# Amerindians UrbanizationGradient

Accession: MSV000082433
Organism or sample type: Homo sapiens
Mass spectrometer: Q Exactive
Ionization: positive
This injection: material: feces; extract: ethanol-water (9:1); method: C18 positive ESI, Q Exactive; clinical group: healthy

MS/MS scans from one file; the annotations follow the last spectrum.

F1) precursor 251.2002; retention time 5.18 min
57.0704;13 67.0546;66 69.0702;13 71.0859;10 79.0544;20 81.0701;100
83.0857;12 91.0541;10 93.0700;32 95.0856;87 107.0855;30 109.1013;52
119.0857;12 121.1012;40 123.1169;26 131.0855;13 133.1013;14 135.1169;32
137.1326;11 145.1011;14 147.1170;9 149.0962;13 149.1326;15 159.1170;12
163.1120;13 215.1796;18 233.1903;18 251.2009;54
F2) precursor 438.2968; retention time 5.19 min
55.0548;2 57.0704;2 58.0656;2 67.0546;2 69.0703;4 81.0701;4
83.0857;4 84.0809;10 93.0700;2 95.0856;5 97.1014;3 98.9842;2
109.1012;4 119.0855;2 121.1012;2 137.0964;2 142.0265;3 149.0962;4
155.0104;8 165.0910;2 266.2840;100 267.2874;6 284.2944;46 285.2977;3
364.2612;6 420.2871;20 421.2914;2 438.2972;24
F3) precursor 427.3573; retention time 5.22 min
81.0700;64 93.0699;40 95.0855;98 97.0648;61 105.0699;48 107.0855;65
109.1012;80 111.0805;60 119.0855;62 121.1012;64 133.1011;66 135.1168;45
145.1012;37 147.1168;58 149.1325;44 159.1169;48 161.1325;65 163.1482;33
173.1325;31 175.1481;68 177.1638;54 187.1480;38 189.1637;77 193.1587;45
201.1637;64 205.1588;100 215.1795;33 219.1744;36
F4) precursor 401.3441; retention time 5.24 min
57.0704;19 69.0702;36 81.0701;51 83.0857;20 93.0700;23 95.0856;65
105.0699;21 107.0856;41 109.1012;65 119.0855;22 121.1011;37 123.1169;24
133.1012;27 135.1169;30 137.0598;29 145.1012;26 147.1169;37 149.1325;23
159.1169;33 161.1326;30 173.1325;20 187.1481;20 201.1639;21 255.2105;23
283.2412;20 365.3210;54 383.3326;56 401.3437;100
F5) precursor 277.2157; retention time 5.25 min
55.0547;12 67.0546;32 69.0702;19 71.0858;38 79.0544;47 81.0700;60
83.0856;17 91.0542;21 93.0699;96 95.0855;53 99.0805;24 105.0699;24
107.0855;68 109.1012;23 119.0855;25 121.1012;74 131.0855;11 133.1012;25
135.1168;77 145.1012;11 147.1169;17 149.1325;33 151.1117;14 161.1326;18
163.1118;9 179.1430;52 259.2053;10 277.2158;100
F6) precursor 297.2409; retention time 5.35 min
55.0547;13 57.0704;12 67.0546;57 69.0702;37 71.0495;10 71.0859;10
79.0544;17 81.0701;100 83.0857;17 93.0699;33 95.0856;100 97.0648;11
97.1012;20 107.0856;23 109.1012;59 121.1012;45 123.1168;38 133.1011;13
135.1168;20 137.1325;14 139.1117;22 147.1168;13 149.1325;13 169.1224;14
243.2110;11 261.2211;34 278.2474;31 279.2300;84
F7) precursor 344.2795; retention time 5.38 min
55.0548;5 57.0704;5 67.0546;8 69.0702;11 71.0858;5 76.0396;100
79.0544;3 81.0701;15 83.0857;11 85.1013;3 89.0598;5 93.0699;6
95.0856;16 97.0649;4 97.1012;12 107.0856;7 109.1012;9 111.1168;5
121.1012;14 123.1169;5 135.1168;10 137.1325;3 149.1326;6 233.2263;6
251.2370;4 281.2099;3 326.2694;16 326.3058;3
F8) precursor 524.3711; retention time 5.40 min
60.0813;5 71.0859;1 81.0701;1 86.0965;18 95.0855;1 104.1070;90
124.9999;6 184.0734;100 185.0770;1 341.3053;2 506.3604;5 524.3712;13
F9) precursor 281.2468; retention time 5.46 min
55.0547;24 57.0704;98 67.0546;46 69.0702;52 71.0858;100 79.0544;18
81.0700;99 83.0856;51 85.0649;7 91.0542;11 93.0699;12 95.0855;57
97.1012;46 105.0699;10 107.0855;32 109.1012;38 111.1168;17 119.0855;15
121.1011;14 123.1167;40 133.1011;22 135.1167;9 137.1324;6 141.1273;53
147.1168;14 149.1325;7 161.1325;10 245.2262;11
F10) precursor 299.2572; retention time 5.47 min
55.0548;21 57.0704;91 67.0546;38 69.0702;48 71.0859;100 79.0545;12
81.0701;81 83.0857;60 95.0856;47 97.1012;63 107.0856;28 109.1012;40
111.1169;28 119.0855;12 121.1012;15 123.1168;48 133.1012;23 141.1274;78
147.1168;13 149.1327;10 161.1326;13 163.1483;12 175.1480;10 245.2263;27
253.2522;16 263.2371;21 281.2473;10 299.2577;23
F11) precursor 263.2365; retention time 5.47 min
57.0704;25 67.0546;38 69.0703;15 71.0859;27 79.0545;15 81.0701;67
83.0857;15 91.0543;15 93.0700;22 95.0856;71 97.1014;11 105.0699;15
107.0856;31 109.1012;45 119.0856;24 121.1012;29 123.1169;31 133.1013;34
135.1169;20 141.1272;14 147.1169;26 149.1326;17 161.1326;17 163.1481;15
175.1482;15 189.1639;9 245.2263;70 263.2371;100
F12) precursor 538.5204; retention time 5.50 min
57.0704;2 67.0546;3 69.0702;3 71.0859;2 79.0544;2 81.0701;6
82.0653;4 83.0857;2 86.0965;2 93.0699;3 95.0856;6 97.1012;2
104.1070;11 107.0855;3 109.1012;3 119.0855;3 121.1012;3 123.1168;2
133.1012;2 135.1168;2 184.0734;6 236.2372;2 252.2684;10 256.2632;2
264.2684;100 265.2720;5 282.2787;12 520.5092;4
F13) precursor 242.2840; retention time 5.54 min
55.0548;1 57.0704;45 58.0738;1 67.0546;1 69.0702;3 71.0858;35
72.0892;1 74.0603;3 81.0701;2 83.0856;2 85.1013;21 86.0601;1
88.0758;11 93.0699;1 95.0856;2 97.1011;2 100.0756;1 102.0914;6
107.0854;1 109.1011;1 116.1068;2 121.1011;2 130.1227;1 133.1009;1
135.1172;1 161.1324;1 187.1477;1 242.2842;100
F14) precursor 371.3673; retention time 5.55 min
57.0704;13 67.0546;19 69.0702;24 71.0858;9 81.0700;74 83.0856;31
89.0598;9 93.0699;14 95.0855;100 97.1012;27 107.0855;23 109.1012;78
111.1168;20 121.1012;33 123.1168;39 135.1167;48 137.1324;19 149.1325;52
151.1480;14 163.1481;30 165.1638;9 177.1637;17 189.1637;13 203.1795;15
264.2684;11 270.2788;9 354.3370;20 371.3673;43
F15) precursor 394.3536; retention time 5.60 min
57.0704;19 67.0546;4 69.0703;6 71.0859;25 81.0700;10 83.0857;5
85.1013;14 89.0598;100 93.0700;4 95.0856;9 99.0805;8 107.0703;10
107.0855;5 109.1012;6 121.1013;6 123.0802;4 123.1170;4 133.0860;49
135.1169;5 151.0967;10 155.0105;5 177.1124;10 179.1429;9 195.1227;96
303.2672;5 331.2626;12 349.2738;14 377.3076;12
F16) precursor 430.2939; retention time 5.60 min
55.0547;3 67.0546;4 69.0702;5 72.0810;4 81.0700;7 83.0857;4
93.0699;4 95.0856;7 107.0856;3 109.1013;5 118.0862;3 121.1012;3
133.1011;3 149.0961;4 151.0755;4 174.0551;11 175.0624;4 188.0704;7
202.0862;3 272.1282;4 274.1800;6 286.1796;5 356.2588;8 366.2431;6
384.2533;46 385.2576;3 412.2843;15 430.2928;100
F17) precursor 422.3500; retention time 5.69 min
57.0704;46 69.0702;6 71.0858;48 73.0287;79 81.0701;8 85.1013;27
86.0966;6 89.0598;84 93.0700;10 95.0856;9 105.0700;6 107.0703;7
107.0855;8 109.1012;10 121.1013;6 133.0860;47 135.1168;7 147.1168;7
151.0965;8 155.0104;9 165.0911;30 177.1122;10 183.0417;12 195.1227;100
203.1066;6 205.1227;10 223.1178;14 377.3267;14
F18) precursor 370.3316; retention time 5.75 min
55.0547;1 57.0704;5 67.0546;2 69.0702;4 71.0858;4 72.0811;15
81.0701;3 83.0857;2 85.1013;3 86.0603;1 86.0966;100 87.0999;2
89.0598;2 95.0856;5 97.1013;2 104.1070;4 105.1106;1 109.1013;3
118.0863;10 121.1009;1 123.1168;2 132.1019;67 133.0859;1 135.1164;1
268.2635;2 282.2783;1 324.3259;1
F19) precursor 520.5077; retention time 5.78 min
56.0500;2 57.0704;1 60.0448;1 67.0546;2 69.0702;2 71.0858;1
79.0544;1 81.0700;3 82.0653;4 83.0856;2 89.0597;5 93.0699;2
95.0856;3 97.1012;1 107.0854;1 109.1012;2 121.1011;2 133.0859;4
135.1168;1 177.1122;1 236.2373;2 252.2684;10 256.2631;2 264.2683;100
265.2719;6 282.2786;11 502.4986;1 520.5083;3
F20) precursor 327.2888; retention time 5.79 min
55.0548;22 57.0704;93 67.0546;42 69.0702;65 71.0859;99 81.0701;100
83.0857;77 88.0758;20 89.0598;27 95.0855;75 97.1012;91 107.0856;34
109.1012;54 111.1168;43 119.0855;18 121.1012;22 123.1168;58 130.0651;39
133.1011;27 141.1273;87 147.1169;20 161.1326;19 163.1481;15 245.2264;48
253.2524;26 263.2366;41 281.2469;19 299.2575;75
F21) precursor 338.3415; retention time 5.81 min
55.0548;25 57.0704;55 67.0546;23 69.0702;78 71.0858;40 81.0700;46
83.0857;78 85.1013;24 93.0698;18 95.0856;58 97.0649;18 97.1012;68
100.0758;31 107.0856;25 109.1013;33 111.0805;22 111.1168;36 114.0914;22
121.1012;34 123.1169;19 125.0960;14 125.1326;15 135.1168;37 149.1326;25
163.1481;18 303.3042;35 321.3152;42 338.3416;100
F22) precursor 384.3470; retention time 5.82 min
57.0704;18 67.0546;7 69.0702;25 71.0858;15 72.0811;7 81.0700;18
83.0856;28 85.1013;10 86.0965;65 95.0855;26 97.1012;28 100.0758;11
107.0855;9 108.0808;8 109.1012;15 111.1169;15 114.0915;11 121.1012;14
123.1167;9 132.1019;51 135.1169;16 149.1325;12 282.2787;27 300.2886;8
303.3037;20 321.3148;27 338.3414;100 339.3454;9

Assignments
F1 (251.2002): The ion is C16H27O2+.
Annotated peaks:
- 251.2009 C16H27O2+ precursor
- 233.1903 C16H25O+ (loss of H2O)
- 215.1796 C16H23+ (loss of 2 H2O)
- 163.1120 C11H15O+ (loss of C5H12O)
- 149.1326 C11H17+
- 149.0962 C10H13O+
- 147.1170 C11H15+
- 137.1326 C10H17+
- 135.1169 C10H15+
- 133.1013 C10H13+
- 131.0855 C10H11+
- 123.1169 C9H15+
- 119.0857 C9H11+
- 109.1013 C8H13+
- 107.0855 C8H11+
- 95.0856 C7H11+
- 93.0700 C7H9+
- 91.0541 C7H7+
- 83.0857 C6H11+
- 81.0701 C6H9+
- 79.0544 C6H7+
- 71.0859 C5H11+
- 69.0702 C5H9+
- 67.0546 C5H7+
- 57.0704 C4H9+
F2 (438.2968): C21H44NO6P, seen as [M+H]+: LPE O-16:1.
Annotated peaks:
- 438.2972 C21H45NO6P+ precursor
- 420.2871 C21H43NO5P+ (loss of H2O)
- 364.2612 C18H39NO4P+ (loss of C3H6O2)
- 284.2944 C18H38NO+
- 266.2840 C18H36N+
- 155.0104 C3H8O5P+
- 142.0265 C2H9NO4P+
- 98.9842 H4O4P+
- 97.1014 C7H13+
- 95.0856 C7H11+
- 84.0809 C5H10N+
- 83.0857 C6H11+
- 81.0701 C6H9+
F3 (427.3573): The ion is C29H47O2+. Class: Prenol lipids.
Annotated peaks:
- 219.1744 C15H23O+
- 215.1795 C16H23+
- 205.1588 C14H21O+
- 201.1637 C15H21+
- 193.1587 C13H21O+
- 189.1637 C14H21+
- 187.1480 C14H19+
- 177.1638 C13H21+
- 175.1481 C13H19+
- 173.1325 C13H17+
- 163.1482 C12H19+
- 161.1325 C12H17+
- 159.1169 C12H15+
- 149.1325 C11H17+
- 147.1168 C11H15+
- 145.1012 C11H13+
- 135.1168 C10H15+
- 133.1011 C10H13+
- 119.0855 C9H11+
- 111.0805 C7H11O+
- 109.1012 C8H13+
- 107.0855 C8H11+
- 105.0699 C8H9+
- 97.0648 C6H9O+
- 95.0855 C7H11+
- 93.0699 C7H9+
- 81.0700 C6H9+
F4 (401.3441): The ion is C27H45O2+.
Annotated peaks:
- 401.3437 C27H45O2+ precursor
- 383.3326 C27H43O+ (loss of H2O)
- 365.3210 C27H41+ (loss of 2 H2O)
- 283.2412 C21H31+
- 255.2105 C19H27+
- 201.1639 C15H21+
- 187.1481 C14H19+
- 173.1325 C13H17+
- 161.1326 C12H17+
- 159.1169 C12H15+
- 149.1325 C11H17+
- 147.1169 C11H15+
- 145.1012 C11H13+
- 137.0598 C8H9O2+
- 135.1169 C10H15+
- 133.1012 C10H13+
- 123.1169 C9H15+
- 119.0855 C9H11+
- 109.1012 C8H13+
- 107.0856 C8H11+
- 105.0699 C8H9+
- 95.0856 C7H11+
- 93.0700 C7H9+
- 83.0857 C6H11+
- 81.0701 C6H9+
- 69.0702 C5H9+
- 57.0704 C4H9+
F5 (277.2157): The ion is C18H29O2+.
Annotated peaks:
- 277.2158 C18H29O2+ precursor
- 259.2053 C18H27O+ (loss of H2O)
- 179.1430 C12H19O+ (loss of C6H10O)
- 163.1118 C11H15O+
- 161.1326 C12H17+
- 151.1117 C10H15O+
- 149.1325 C11H17+
- 147.1169 C11H15+
- 145.1012 C11H13+
- 135.1168 C10H15+
- 133.1012 C10H13+
- 131.0855 C10H11+
- 119.0855 C9H11+
- 109.1012 C8H13+
- 107.0855 C8H11+
- 105.0699 C8H9+
- 99.0805 C6H11O+
- 95.0855 C7H11+
- 93.0699 C7H9+
- 91.0542 C7H7+
- 83.0856 C6H11+
- 81.0700 C6H9+
- 79.0544 C6H7+
- 71.0858 C5H11+
- 69.0702 C5H9+
- 67.0546 C5H7+
- 55.0547 C4H7+
F6 (297.2409): The ion is C18H33O3+.
Annotated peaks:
- 261.2211 C18H29O+ (loss of 2 H2O)
- 243.2110 C18H27+ (loss of 3 H2O)
- 169.1224 C10H17O2+
- 149.1325 C11H17+
- 147.1168 C11H15+
- 139.1117 C9H15O+
- 137.1325 C10H17+
- 135.1168 C10H15+
- 133.1011 C10H13+
- 123.1168 C9H15+
- 109.1012 C8H13+
- 107.0856 C8H11+
- 97.1012 C7H13+
- 97.0648 C6H9O+
- 95.0856 C7H11+
- 93.0699 C7H9+
- 83.0857 C6H11+
- 81.0701 C6H9+
- 79.0544 C6H7+
- 71.0859 C5H11+
- 71.0495 C4H7O+
- 69.0702 C5H9+
- 67.0546 C5H7+
- 57.0704 C4H9+
- 55.0547 C4H7+
F7 (344.2795): The ion is C19H38NO4+.
Annotated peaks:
- 326.2694 C19H36NO3+ (loss of H2O)
- 251.2370 C17H31O+ (loss of C2H7NO3)
- 233.2263 C17H29+
- 149.1326 C11H17+
- 135.1168 C10H15+
- 123.1169 C9H15+
- 111.1168 C8H15+
- 109.1012 C8H13+
- 107.0856 C8H11+
- 97.1012 C7H13+
- 95.0856 C7H11+
- 93.0699 C7H9+
- 83.0857 C6H11+
- 81.0701 C6H9+
- 76.0396 C2H6NO2+
- 71.0858 C5H11+
- 69.0702 C5H9+
- 67.0546 C5H7+
- 57.0704 C4H9+
- 55.0548 C4H7+
F8 (524.3711): LPC 18:0, C26H54NO7P, [M+H]+; lysophosphatidylcholine by its class-specific fragments. The spectrum gives chain length, not branching or attachment site.
Annotated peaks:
- 524.3712 C26H55NO7P+ precursor
- 506.3604 C26H53NO6P+ (loss of H2O)
- 184.0734 C5H15NO4P+
- 124.9999 C2H6O4P+
- 104.1070 C5H14NO+
- 86.0965 C5H12N+
- 60.0813 C3H10N+
F9 (281.2468): The ion is C18H33O2+.
Annotated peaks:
- 245.2262 C18H29+ (loss of 2 H2O)
- 149.1325 C11H17+
- 147.1168 C11H15+
- 141.1273 C9H17O+
- 137.1324 C10H17+
- 135.1167 C10H15+
- 133.1011 C10H13+
- 123.1167 C9H15+
- 119.0855 C9H11+
- 111.1168 C8H15+
- 109.1012 C8H13+
- 107.0855 C8H11+
- 105.0699 C8H9+
- 97.1012 C7H13+
- 95.0855 C7H11+
- 93.0699 C7H9+
- 91.0542 C7H7+
- 85.0649 C5H9O+
- 83.0856 C6H11+
- 81.0700 C6H9+
- 79.0544 C6H7+
- 71.0858 C5H11+
- 69.0702 C5H9+
- 67.0546 C5H7+
- 57.0704 C4H9+
- 55.0547 C4H7+
F10 (299.2572): The ion is C18H35O3+. Class: Fatty Acyls.
Annotated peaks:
- 299.2577 C18H35O3+ precursor
- 281.2473 C18H33O2+ (loss of H2O)
- 263.2371 C18H31O+ (loss of 2 H2O)
- 253.2522 C17H33O+ (loss of CH2O2)
- 245.2263 C18H29+ (loss of 3 H2O)
- 163.1483 C12H19+
- 161.1326 C12H17+
- 149.1327 C11H17+
- 147.1168 C11H15+
- 141.1274 C9H17O+
- 133.1012 C10H13+
- 123.1168 C9H15+
- 119.0855 C9H11+
- 111.1169 C8H15+
- 109.1012 C8H13+
- 107.0856 C8H11+
- 97.1012 C7H13+
- 95.0856 C7H11+
- 83.0857 C6H11+
- 81.0701 C6H9+
- 79.0545 C6H7+
- 71.0859 C5H11+
- 69.0702 C5H9+
- 67.0546 C5H7+
- 57.0704 C4H9+
- 55.0548 C4H7+
F11 (263.2365): The ion is C18H31O+. Class: Fatty Acyls.
Annotated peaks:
- 263.2371 C18H31O+ precursor
- 245.2263 C18H29+ (loss of H2O)
- 189.1639 C14H21+ (loss of C4H10O)
- 175.1482 C13H19+ (loss of C5H12O)
- 163.1481 C12H19+
- 161.1326 C12H17+
- 149.1326 C11H17+
- 147.1169 C11H15+
- 141.1272 C9H17O+
- 135.1169 C10H15+
- 133.1013 C10H13+
- 123.1169 C9H15+
- 119.0856 C9H11+
- 109.1012 C8H13+
- 107.0856 C8H11+
- 105.0699 C8H9+
- 97.1014 C7H13+
- 95.0856 C7H11+
- 93.0700 C7H9+
- 91.0543 C7H7+
- 83.0857 C6H11+
- 81.0701 C6H9+
- 79.0545 C6H7+
- 71.0859 C5H11+
- 69.0703 C5H9+
- 67.0546 C5H7+
- 57.0704 C4H9+
F12 (538.5204): Cer 18:1;O2/16:0, C34H67NO3, [M+H]+; ceramide by its class-specific fragments.
Annotated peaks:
- 520.5092 C34H66NO2+ (loss of H2O)
- 282.2787 C18H36NO+
- 264.2684 C18H34N+
- 252.2684 C17H34N+
- 95.0856 C7H11+
- 82.0653 C5H8N+
- 81.0701 C6H9+
F13 (242.2840): The ion is C16H36N+.
Annotated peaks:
- 242.2842 C16H36N+ precursor
- 97.1011 C7H13+
- 85.1013 C6H13+
- 83.0856 C6H11+
- 71.0858 C5H11+
- 69.0702 C5H9+
- 57.0704 C4H9+
F14 (371.3673): The ion is C27H47+.
Annotated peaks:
- 371.3673 C27H47+ precursor
- 203.1795 C15H23+
- 189.1637 C14H21+
- 177.1637 C13H21+
- 165.1638 C12H21+
- 163.1481 C12H19+
- 151.1480 C11H19+
- 149.1325 C11H17+
- 137.1324 C10H17+
- 135.1167 C10H15+
- 123.1168 C9H15+
- 111.1168 C8H15+
- 109.1012 C8H13+
- 107.0855 C8H11+
- 97.1012 C7H13+
- 95.0855 C7H11+
- 93.0699 C7H9+
- 83.0856 C6H11+
- 81.0700 C6H9+
- 71.0858 C5H11+
- 69.0702 C5H9+
- 67.0546 C5H7+
- 57.0704 C4H9+
F15 (394.3536): Ion C21H48NO5+, likely [M+NH4]+ of C21H44O5; structure open. Class: Organooxygen compounds.
Possible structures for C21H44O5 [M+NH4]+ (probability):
- 2-[2-[2-(2-tridecoxyethoxy)ethoxy]ethoxy]ethanol, CCCCCCCCCCCCCOCCOCCOCCOCCO (0.30)
- 2-[2-[2-[2-(11-methyldodecoxy)ethoxy]ethoxy]ethoxy]ethanol, CC(C)CCCCCCCCCCOCCOCCOCCOCCO (0.05)
- other (0.65)
Annotated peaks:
- 195.1227 C8H19O5+
- 179.1429 C12H19O+
- 151.0967 C6H15O4+
- 135.1169 C10H15+
- 109.1012 C8H13+
- 107.0855 C8H11+
- 107.0703 C4H11O3+
- 99.0805 C6H11O+
- 95.0856 C7H11+
- 93.0700 C7H9+
- 85.1013 C6H13+
- 83.0857 C6H11+
- 81.0700 C6H9+
- 71.0859 C5H11+
- 69.0703 C5H9+
- 57.0704 C4H9+
F16 (430.2939): Tentative composition C26H40NO4+.
Annotated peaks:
- 430.2928 C26H40NO4+ precursor
- 412.2843 C26H38NO3+ (loss of H2O)
- 384.2533 C24H34NO3+ (loss of C2H6O)
- 366.2431 C24H32NO2+ (loss of C2H8O2)
- 356.2588 C23H34NO2+ (loss of C3H6O2)
- 286.1796 C18H24NO2+
- 274.1800 C17H24NO2+
- 272.1282 C16H18NO3+
- 202.0862 C12H12NO2+
- 188.0704 C11H10NO2+
- 174.0551 C10H8NO2+
- 151.0755 C9H11O2+
- 149.0961 C10H13O+
- 133.1011 C10H13+
- 118.0862 C5H12NO2+
- 109.1013 C8H13+
- 107.0856 C8H11+
- 95.0856 C7H11+
- 93.0699 C7H9+
- 83.0857 C6H11+
- 81.0700 C6H9+
- 72.0810 C4H10N+
- 69.0702 C5H9+
- 67.0546 C5H7+
- 55.0547 C4H7+
F17 (422.3500): Ion C22H48NO6+, likely [M+NH4]+ of C22H44O6; structure open.
Possible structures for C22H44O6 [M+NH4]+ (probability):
- CCCCCCCCCCCCCOCCOCCOCCOCCOC=O (in silico) (0.20)
- other (0.80)
Annotated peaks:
- 377.3267 C21H45O5+ (loss of CH3NO)
- 223.1178 C9H19O6+
- 205.1227 C13H17O2+
- 195.1227 C8H19O5+
- 165.0911 C10H13O2+
- 151.0965 C6H15O4+
- 147.1168 C11H15+
- 135.1168 C10H15+
- 109.1012 C8H13+
- 107.0855 C8H11+
- 107.0703 C4H11O3+
- 105.0700 C8H9+
- 95.0856 C7H11+
- 93.0700 C7H9+
- 85.1013 C6H13+
- 81.0701 C6H9+
- 73.0287 C3H5O2+
- 71.0858 C5H11+
- 69.0702 C5H9+
- 57.0704 C4H9+
F18 (370.3316): Ion C22H44NO3+, likely [M+H]+ of C22H43NO3; structure open. Class: Carboxylic acids and derivatives.
Possible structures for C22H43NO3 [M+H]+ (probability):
- Leu-C16:0, CCCCCCCCCCCCCCCC(=O)NC(CC(C)C)C(=O)O (0.30)
- N-Palmitoyl isoleucine, CCCCCCCCCCCCCCCC(=O)NC(C(=O)O)C(C)CC (0.09)
- other (0.61)
Annotated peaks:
- 132.1019 C6H14NO2+
- 118.0863 C5H12NO2+
- 95.0856 C7H11+
- 86.0966 C5H12N+
- 72.0811 C4H10N+
- 71.0858 C5H11+
- 69.0702 C5H9+
- 57.0704 C4H9+
F19 (520.5077): Lipid: Cer 18:1;O2/16:0 (C34H67NO3, [M+H-H2O]+).
Annotated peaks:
- 520.5083 C34H66NO2+ precursor
- 282.2786 C18H36NO+
- 264.2683 C18H34N+
- 252.2684 C17H34N+
- 82.0653 C5H8N+
F20 (327.2888): Ion C20H39O3+, likely [M+H]+ of C20H38O3; structure open.
Possible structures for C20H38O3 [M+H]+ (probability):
- ethyl 10-oxooctadecanoate, CCCCCCCCC(=O)CCCCCCCCC(=O)OCC (0.24)
- other (0.76)
Annotated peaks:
- 299.2575 C18H35O3+ (loss of C2H4)
- 281.2469 C18H33O2+ (loss of C2H6O)
- 263.2366 C18H31O+ (loss of C2H8O2)
- 253.2524 C17H33O+ (loss of C3H6O2)
- 245.2264 C18H29+ (loss of C2H10O3)
- 163.1481 C12H19+
- 161.1326 C12H17+
- 147.1169 C11H15+
- 141.1273 C9H17O+
- 133.1011 C10H13+
- 123.1168 C9H15+
- 119.0855 C9H11+
- 111.1168 C8H15+
- 109.1012 C8H13+
- 107.0856 C8H11+
- 97.1012 C7H13+
- 95.0855 C7H11+
- 83.0857 C6H11+
- 81.0701 C6H9+
- 71.0859 C5H11+
- 69.0702 C5H9+
- 67.0546 C5H7+
- 57.0704 C4H9+
- 55.0548 C4H7+
F21 (338.3415): The ion is C22H44NO+.
Annotated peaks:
- 338.3416 C22H44NO+ precursor
- 321.3152 C22H41O+ (loss of NH3)
- 303.3042 C22H39+ (loss of H2O + NH3)
- 163.1481 C12H19+
- 149.1326 C11H17+
- 135.1168 C10H15+
- 125.1326 C9H17+
- 125.0960 C8H13O+
- 123.1169 C9H15+
- 114.0914 C6H12NO+
- 111.1168 C8H15+
- 111.0805 C7H11O+
- 109.1013 C8H13+
- 107.0856 C8H11+
- 100.0758 C5H10NO+
- 97.1012 C7H13+
- 97.0649 C6H9O+
- 95.0856 C7H11+
- 93.0698 C7H9+
- 85.1013 C6H13+
- 83.0857 C6H11+
- 81.0700 C6H9+
- 71.0858 C5H11+
- 69.0702 C5H9+
- 67.0546 C5H7+
- 57.0704 C4H9+
- 55.0548 C4H7+
F22 (384.3470): Ion C23H46NO3+, likely [M+H]+ of C23H45NO3; structure open.
Possible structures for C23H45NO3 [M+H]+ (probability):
- 2-(heptadecanoylamino)-4-methylpentanoic acid, CCCCCCCCCCCCCCCCC(=O)NC(CC(C)C)C(=O)O (in silico) (0.06)
- N-Stearoyl valine, CCCCCCCCCCCCCCCCCC(=O)NC(C(=O)O)C(C)C (0.05)
- 23-amino-23-oxotricosanoic acid, NC(=O)CCCCCCCCCCCCCCCCCCCCCC(=O)O (0.03)
- other (0.86)
Annotated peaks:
- 338.3414 C22H44NO+ (loss of CH2O2)
- 321.3148 C22H41O+ (loss of CH5NO2)
- 303.3037 C22H39+ (loss of CH7NO3)
- 300.2886 C18H38NO2+ (loss of C5H8O)
- 282.2787 C18H36NO+
- 149.1325 C11H17+
- 135.1169 C10H15+
- 132.1019 C6H14NO2+
- 123.1167 C9H15+
- 114.0915 C6H12NO+
- 111.1169 C8H15+
- 109.1012 C8H13+
- 108.0808 C7H10N+
- 107.0855 C8H11+
- 100.0758 C5H10NO+
- 97.1012 C7H13+
- 95.0855 C7H11+
- 86.0965 C5H12N+
- 85.1013 C6H13+
- 83.0856 C6H11+
- 81.0700 C6H9+
- 72.0811 C4H10N+
- 71.0858 C5H11+
- 69.0702 C5H9+
- 67.0546 C5H7+
- 57.0704 C4H9+
